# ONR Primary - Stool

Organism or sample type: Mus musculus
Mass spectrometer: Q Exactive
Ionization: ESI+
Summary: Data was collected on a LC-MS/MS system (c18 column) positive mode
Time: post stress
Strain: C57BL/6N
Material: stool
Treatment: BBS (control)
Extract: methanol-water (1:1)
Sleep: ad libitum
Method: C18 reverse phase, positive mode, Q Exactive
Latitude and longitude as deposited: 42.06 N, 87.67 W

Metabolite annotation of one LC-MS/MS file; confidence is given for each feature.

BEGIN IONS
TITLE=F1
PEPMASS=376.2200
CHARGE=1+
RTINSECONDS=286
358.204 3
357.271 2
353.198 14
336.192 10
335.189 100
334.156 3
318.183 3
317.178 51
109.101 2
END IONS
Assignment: No confident match or formula.

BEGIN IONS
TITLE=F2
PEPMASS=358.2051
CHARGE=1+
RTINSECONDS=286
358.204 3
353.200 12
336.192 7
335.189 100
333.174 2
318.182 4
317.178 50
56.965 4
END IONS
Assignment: Not annotated.

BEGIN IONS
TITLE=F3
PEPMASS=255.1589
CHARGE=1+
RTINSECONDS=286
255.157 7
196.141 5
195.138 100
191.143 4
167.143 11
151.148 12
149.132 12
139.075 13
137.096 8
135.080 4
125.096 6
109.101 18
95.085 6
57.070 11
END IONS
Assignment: The ion is C14H23O4+.
Fragment ions: 255.157 C14H23O4+ precursor | 195.138 C12H19O2+ (loss of C2H4O2) | 191.143 C13H19O+ (loss of CH2O2 + H2O) | 167.143 C11H19O+ (loss of C3H4O3) | 151.148 C11H19+ | 149.132 C11H17+ | 139.075 C8H11O2+ | 137.096 C9H13O+ | 125.096 C8H13O+ | 109.101 C8H13+ | 95.085 C7H11+ | 57.070 C4H9+

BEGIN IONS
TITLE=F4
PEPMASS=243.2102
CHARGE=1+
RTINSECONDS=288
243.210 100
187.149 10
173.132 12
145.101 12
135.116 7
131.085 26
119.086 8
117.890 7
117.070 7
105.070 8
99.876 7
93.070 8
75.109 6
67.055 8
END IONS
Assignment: The ion is C18H27+.
Fragment ions: 243.210 C18H27+ precursor | 187.149 C14H19+ (loss of C4H8) | 173.132 C13H17+ (loss of C5H10) | 145.101 C11H13+ (loss of C7H14) | 135.116 C10H15+ | 131.085 C10H11+ | 119.086 C9H11+ | 117.070 C9H9+ | 105.070 C8H9+ | 93.070 C7H9+ | 67.055 C5H7+

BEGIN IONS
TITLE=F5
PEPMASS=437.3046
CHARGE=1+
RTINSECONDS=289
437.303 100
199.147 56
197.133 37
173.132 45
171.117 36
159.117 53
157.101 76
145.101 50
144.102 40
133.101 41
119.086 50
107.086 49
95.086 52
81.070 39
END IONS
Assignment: The ion is C29H41O3+.
Fragment ions: 437.303 C29H41O3+ precursor | 199.147 C15H19+ | 197.133 C15H17+ | 173.132 C13H17+ | 171.117 C13H15+ | 159.117 C12H15+ | 157.101 C12H13+ | 145.101 C11H13+ | 133.101 C10H13+ | 119.086 C9H11+ | 107.086 C8H11+ | 95.086 C7H11+ | 81.070 C6H9+

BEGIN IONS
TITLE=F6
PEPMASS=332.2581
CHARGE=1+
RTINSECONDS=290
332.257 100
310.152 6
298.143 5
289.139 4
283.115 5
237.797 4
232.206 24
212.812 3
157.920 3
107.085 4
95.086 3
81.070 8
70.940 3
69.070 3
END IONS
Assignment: The ion is C21H34NO2+.
Fragment ions: 332.257 C21H34NO2+ precursor | 232.206 C16H26N+ | 107.085 C8H11+ | 95.086 C7H11+ | 81.070 C6H9+ | 69.070 C5H9+

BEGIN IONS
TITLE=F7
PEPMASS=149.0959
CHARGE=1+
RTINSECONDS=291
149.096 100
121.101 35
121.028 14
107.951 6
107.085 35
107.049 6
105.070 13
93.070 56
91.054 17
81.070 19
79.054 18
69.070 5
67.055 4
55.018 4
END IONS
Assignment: The ion is C10H13O+.
Chance of each structure for C10H14O2 [M+H-H2O]+: 0.04 4-cyclohexa-1,5-dien-1-ylbutanoic acid, O=C(O)CCCC1=CCCC=C1 | 0.96 none of these
Fragment ions: 149.096 C10H13O+ precursor | 121.101 C9H13+ (loss of CO) | 107.085 C8H11+ (loss of C2H2O) | 107.049 C7H7O+ (loss of C3H6) | 105.070 C8H9+ (loss of C2H4O) | 93.070 C7H9+ (loss of C3H4O) | 91.054 C7H7+ (loss of C3H6O) | 81.070 C6H9+ (loss of C4H4O) | 79.054 C6H7+ (loss of C4H6O) | 69.070 C5H9+ (loss of C5H4O) | 67.055 C5H7+ (loss of C5H6O) | 55.018 C3H3O+ (loss of C7H10)

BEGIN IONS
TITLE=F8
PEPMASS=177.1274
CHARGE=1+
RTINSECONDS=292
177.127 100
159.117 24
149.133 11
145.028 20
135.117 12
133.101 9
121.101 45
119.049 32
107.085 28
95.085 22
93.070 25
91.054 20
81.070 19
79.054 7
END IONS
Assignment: The ion is C12H17O+.
Fragment ions: 177.127 C12H17O+ precursor | 159.117 C12H15+ (loss of H2O) | 149.133 C11H17+ (loss of CO) | 135.117 C10H15+ (loss of C2H2O) | 133.101 C10H13+ (loss of C2H4O) | 121.101 C9H13+ (loss of C3H4O) | 119.049 C8H7O+ (loss of C4H10) | 107.085 C8H11+ (loss of C4H6O) | 95.085 C7H11+ (loss of C5H6O) | 93.070 C7H9+ (loss of C5H8O) | 91.054 C7H7+ (loss of C5H10O) | 81.070 C6H9+ (loss of C6H8O) | 79.054 C6H7+ (loss of C6H10O)

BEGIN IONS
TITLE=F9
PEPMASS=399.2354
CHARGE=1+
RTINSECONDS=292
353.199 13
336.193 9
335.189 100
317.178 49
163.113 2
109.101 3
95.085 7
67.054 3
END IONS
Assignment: Unassigned.

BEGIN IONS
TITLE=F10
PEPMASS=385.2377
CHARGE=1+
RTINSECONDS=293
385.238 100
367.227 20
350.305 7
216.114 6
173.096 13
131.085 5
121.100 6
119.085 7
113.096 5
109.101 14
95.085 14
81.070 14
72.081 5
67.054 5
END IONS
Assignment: Ion formula probably C24H33O4+.
Fragment ions: 385.238 C24H33O4+ precursor | 367.227 C24H31O3+ (loss of H2O) | 216.114 C14H16O2+• | 173.096 C12H13O+ | 131.085 C10H11+ | 121.100 C9H13+ | 119.085 C9H11+ | 113.096 C7H13O+ | 109.101 C8H13+ | 95.085 C7H11+ | 81.070 C6H9+ | 67.054 C5H7+

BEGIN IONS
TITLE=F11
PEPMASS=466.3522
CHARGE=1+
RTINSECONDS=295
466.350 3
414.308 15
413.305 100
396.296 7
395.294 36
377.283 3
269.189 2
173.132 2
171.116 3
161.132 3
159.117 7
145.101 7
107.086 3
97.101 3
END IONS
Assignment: Level 3: related to the [M+NH4]+ ion of trihydroxycholestanoic acid, CC(CCCC(C)C1CCC2C3C(O)CC4CC(O)CCC4(C)C3CC(O)C12C)C(=O)O, with -H2 (-2.0157 Da). Formula C27H44O5, [M+NH4]+. The scaffold is a hypothesis.
Fragment ions: 466.350 C27H48NO5+ precursor | 413.305 C27H41O3+ (loss of 2 H2O + NH3) | 395.294 C27H39O2+ (loss of H9NO3) | 377.283 C27H37O+ (loss of H11NO4) | 173.132 C13H17+ | 171.116 C13H15+ | 161.132 C12H17+ | 159.117 C12H15+ | 145.101 C11H13+ | 107.086 C8H11+ | 97.101 C7H13+

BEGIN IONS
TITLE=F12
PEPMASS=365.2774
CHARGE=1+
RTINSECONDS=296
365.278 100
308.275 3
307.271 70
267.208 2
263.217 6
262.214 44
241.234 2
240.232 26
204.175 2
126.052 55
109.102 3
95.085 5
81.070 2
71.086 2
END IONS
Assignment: Lauramidopropyl betaine, CCCCCCCCCCCC(=O)NCCC[N+](C)(C)CC(=O)[O-] or a close isomer (C19H38N2O3, [M+Na]+). Likely class: Carboxylic acids and derivatives.
Chance of each structure for C19H38N2O3 [M+Na]+: 0.92 Lauramidopropyl betaine, CCCCCCCCCCCC(=O)NCCC[N+](C)(C)CC(=O)[O-] | 0.08 none of these
Fragment ions: 365.278 C19H38N2NaO3+ precursor | 307.271 C17H36N2NaO+ (loss of C2H2O2) | 262.214 C15H29NNaO+ | 240.232 C15H30NO+ | 126.052 C4H9NNaO2+ | 95.085 C7H11+

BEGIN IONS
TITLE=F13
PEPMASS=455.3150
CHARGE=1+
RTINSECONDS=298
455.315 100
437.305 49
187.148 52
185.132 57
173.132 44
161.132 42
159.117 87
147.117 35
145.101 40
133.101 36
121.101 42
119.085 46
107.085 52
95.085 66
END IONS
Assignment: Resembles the [M+H-H2O]+ spectrum of Asiatic Acid (CC1CCC2(C(=O)O)CCC3(C)C(=CCC4C5(C)CC(O)C(O)C(C)(CO)C5CCC43C)C2C1C, m/z 471.3469); the precursor differs by -CH4. That gives C29H43O4+. Treat the relationship as a lead only.
Fragment ions: 455.315 C29H43O4+ precursor | 437.305 C29H41O3+ (loss of H2O) | 187.148 C14H19+ | 185.132 C14H17+ | 173.132 C13H17+ | 161.132 C12H17+ | 159.117 C12H15+ | 147.117 C11H15+ | 145.101 C11H13+ | 133.101 C10H13+ | 121.101 C9H13+ | 119.085 C9H11+ | 107.085 C8H11+ | 95.085 C7H11+

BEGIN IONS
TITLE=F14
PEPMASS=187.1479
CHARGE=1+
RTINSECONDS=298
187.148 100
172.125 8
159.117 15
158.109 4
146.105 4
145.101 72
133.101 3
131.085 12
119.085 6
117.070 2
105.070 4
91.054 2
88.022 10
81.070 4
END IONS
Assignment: The ion is C14H19+. Possibly formed in the source.
Fragment ions: 187.148 C14H19+ precursor | 172.125 C13H16+• | 159.117 C12H15+ (loss of C2H4) | 145.101 C11H13+ (loss of C3H6) | 133.101 C10H13+ (loss of C4H6) | 131.085 C10H11+ (loss of C4H8) | 119.085 C9H11+ (loss of C5H8) | 105.070 C8H9+ (loss of C6H10) | 81.070 C6H9+

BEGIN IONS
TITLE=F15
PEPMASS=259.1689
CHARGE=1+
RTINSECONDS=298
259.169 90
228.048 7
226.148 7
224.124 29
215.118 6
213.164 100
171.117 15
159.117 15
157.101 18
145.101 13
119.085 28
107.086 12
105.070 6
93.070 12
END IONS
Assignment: The ion is C17H23O2+.
Fragment ions: 259.169 C17H23O2+ precursor | 213.164 C16H21+ (loss of CH2O2) | 171.117 C13H15+ (loss of C4H8O2) | 159.117 C12H15+ | 157.101 C12H13+ | 145.101 C11H13+ | 119.085 C9H11+ | 107.086 C8H11+ | 105.070 C8H9+ | 93.070 C7H9+

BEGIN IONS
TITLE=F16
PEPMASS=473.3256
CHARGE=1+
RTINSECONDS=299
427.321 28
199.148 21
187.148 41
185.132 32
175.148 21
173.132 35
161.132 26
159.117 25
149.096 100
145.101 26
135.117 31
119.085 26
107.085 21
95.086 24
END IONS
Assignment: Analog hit: a known compound | C=C(C)C1CCC2(C(=O)O)CCC3(C)C(CCC4C5(C)CCC(=O)C(C)(C)C5C(O)CC43C)C12 | [M+H]+ | delta +1.9793 | +O -CH2. Likely C29H44O5, observed as [M+H]+. The link is tentative.
Fragment ions: 199.148 C15H19+ | 187.148 C14H19+ | 185.132 C14H17+ | 175.148 C13H19+ | 173.132 C13H17+ | 161.132 C12H17+ | 159.117 C12H15+ | 149.096 C10H13O+ | 145.101 C11H13+ | 135.117 C10H15+ | 119.085 C9H11+ | 107.085 C8H11+ | 95.086 C7H11+

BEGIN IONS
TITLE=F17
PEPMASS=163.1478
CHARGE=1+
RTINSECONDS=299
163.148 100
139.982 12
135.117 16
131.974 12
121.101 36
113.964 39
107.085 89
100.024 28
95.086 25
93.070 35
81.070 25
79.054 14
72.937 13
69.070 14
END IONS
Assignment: The ion is C12H19+.
Fragment ions: 163.148 C12H19+ precursor | 135.117 C10H15+ (loss of C2H4) | 121.101 C9H13+ (loss of C3H6) | 107.085 C8H11+ (loss of C4H8) | 95.086 C7H11+ (loss of C5H8) | 93.070 C7H9+ (loss of C5H10) | 81.070 C6H9+ (loss of C6H10) | 79.054 C6H7+ (loss of C6H12) | 69.070 C5H9+ (loss of C7H10)

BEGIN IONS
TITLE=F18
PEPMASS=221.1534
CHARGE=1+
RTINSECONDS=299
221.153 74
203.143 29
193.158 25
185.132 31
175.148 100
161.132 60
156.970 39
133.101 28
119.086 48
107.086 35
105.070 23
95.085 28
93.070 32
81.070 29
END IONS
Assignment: The ion is C14H21O2+.
Fragment ions: 221.153 C14H21O2+ precursor | 203.143 C14H19O+ (loss of H2O) | 193.158 C13H21O+ (loss of CO) | 185.132 C14H17+ (loss of 2 H2O) | 175.148 C13H19+ (loss of CH2O2) | 161.132 C12H17+ (loss of C2H4O2) | 133.101 C10H13+ (loss of C4H8O2) | 119.086 C9H11+ | 107.086 C8H11+ | 105.070 C8H9+ | 95.085 C7H11+ | 93.070 C7H9+ | 81.070 C6H9+

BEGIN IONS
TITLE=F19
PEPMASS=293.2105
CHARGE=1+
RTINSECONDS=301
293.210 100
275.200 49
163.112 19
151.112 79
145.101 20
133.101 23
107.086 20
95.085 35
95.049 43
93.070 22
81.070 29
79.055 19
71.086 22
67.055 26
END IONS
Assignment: The ion is C18H29O3+.
Fragment ions: 293.210 C18H29O3+ precursor | 275.200 C18H27O2+ (loss of H2O) | 163.112 C11H15O+ | 151.112 C10H15O+ | 145.101 C11H13+ | 133.101 C10H13+ | 107.086 C8H11+ | 95.085 C7H11+ | 95.049 C6H7O+ | 93.070 C7H9+ | 81.070 C6H9+ | 79.055 C6H7+ | 71.086 C5H11+ | 67.055 C5H7+

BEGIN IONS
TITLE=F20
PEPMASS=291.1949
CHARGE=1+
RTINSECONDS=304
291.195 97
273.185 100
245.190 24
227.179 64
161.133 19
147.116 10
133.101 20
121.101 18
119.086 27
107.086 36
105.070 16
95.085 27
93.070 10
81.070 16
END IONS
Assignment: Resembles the [M+H-2H2O]+ spectrum of FA 18:2;O3 (m/z 293.2111); the precursor differs by -H2. That gives C18H27O3+. The scaffold is a hypothesis.
Fragment ions: 291.195 C18H27O3+ precursor | 273.185 C18H25O2+ (loss of H2O) | 245.190 C17H25O+ (loss of CH2O2) | 227.179 C17H23+ (loss of CH2O2 + H2O) | 161.133 C12H17+ | 147.116 C11H15+ | 133.101 C10H13+ | 121.101 C9H13+ | 119.086 C9H11+ | 107.086 C8H11+ | 105.070 C8H9+ | 95.085 C7H11+ | 93.070 C7H9+ | 81.070 C6H9+
